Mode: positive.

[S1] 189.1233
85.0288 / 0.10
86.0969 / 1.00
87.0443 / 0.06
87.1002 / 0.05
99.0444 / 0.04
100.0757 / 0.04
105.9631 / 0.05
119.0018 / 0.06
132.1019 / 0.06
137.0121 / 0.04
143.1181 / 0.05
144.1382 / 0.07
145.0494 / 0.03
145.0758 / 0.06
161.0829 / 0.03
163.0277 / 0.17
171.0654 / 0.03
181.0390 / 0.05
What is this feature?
Ion C8H17N2O3+, likely [M+H]+ of C8H16N2O3; structure open. Class: Carboxylic acids and derivatives. RT 0.5 min.
Peak formulas, by exact mass: 143.1181: C7H15N2O+ loss of CH2O2 | 132.1019: C6H14NO2+ loss of C2H3NO | 99.0444: C5H7O2+ loss of C3H10N2O | 87.0443: C4H7O2+ | 86.0969: C5H12N+ | 85.0288: C4H5O2+

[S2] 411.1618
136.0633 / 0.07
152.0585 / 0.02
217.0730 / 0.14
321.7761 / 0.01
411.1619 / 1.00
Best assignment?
Composition C18H28NaO9+; not identified further. Another ion of the same compound would help confirm this. RT 0.6 min.
Peak formulas, by exact mass: 411.1619: C18H28NaO9+ precursor | 217.0730: C9H13O6+

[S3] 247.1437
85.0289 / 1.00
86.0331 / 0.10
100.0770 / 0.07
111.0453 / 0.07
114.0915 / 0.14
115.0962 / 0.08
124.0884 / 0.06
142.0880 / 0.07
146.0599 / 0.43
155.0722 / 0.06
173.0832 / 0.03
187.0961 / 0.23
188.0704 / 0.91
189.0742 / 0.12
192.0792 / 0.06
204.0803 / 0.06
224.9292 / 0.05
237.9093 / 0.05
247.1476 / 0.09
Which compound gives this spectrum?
Composition C14H19N2O2+; not identified further. RT 1.5 min.
Peak formulas, by exact mass: 247.1476: C14H19N2O2+ precursor | 188.0704: C11H10NO2+ loss of C3H9N | 146.0599: C9H8NO+ | 142.0880: C7H12NO2+ | 114.0915: C6H12NO+ | 111.0453: C6H7O2+ | 100.0770: C5H10NO+ | 85.0289: C4H5O2+

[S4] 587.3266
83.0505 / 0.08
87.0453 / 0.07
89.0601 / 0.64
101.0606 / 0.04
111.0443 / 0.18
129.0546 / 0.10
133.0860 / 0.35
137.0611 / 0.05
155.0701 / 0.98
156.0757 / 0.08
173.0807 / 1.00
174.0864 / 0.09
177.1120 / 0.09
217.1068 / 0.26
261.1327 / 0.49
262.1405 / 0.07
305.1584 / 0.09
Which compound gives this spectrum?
Composition C26H51O14+; not identified further. RT 3.1 min.
Peak formulas, by exact mass: 305.1584: C14H25O7+ | 261.1327: C12H21O6+ | 177.1120: C8H17O4+ | 137.0611: C8H9O2+ | 129.0546: C6H9O3+ | 111.0443: C6H7O2+ | 89.0601: C4H9O2+ | 87.0453: C4H7O2+ | 83.0505: C5H7O+

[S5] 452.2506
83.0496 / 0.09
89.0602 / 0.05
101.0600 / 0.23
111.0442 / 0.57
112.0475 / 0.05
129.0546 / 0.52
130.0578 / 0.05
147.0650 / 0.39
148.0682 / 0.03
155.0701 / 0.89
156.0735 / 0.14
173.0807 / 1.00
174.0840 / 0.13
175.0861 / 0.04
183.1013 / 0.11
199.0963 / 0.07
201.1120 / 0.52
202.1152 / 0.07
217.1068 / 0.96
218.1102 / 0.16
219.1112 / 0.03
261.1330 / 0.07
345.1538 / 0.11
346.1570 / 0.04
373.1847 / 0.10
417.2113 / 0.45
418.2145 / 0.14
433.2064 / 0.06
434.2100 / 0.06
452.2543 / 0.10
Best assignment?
Ion C20H38NO10+, likely [M+NH4]+ of C20H34O10; structure open. RT 3.8 min.
Peak formulas, by exact mass: 452.2543: C20H38NO10+ precursor | 417.2113: C20H33O9+ loss of H2O + NH3 | 373.1847: C18H29O8+ loss of C2H9NO2 | 261.1330: C12H21O6+ | 201.1120: C10H17O4+ | 199.0963: C10H15O4+ | 183.1013: C10H15O3+ | 147.0650: C6H11O4+ | 129.0546: C6H9O3+ | 111.0442: C6H7O2+ | 101.0600: C5H9O2+ | 89.0602: C4H9O2+ | 83.0496: C5H7O+

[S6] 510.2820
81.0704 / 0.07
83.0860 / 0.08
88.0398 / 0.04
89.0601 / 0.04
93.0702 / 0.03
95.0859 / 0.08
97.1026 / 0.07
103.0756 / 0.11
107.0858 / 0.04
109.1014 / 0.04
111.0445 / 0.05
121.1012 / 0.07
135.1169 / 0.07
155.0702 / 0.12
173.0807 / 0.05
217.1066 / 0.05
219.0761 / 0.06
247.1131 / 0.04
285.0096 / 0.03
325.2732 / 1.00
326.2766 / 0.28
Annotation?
Composition C23H45NO9P+; not identified further. Class: Glycerophospholipids. RT 5.7 min.
Peak formulas, by exact mass: 325.2732: C20H37O3+ | 135.1169: C10H15+ | 121.1012: C9H13+ | 111.0445: C6H7O2+ | 109.1014: C8H13+ | 103.0756: C5H11O2+ | 97.1026: C7H13+ | 95.0859: C7H11+ | 89.0601: C4H9O2+ | 83.0860: C6H11+ | 81.0704: C6H9+

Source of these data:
Sample origin: Homo sapiens
Acquired on: Q Exactive
Study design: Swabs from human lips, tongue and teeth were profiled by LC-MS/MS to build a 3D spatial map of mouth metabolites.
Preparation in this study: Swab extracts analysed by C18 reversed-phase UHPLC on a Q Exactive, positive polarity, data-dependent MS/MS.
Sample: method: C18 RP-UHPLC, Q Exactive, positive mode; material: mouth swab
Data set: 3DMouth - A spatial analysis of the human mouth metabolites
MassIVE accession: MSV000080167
